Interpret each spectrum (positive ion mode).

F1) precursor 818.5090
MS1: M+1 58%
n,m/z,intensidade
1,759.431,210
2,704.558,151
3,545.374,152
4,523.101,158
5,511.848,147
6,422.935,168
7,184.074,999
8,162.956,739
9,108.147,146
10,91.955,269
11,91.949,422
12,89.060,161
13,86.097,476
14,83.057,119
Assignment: [M+K]+ of PC 36:5, C44H78NO8P. Another ion of the same compound would help confirm this. tR 7.5 min. Energy setting: 27.5.
Peak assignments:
- m/z 86.097 C5H12N+
- m/z 162.956 C2H5KO4P+

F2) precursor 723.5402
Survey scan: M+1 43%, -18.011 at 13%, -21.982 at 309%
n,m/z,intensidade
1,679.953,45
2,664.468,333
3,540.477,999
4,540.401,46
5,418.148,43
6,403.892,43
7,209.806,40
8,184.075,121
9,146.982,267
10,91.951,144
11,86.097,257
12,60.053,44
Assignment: [M+Na]+ of SM 34:2;O2, C39H77N2O6P. tR 7.5 min. Energy setting: 27.5.
Peak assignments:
- m/z 86.097 C5H12N+
- m/z 146.982 C2H5NaO4P+
- m/z 664.468 C36H68NNaO6P+ loss of C3H9N

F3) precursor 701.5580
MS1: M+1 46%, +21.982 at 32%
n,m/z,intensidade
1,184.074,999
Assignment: [M+H]+ of SM 34:2;O2, C39H77N2O6P. tR 7.5 min. Energy setting: 27.5.
Peak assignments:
- m/z 184.074 C5H15NO4P+

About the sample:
Source: Mus musculus
MS platform: Thermo Q Exactive Orbitrap
Sample metadata: treatment: dimethyl fumarate; material: blood plasma; medium: control diet; diet: ctrl; chromatography: Reversed phase; Thermo Acclaim C30 (150 x 2.1mm,3um); sample source: Plasma
Title: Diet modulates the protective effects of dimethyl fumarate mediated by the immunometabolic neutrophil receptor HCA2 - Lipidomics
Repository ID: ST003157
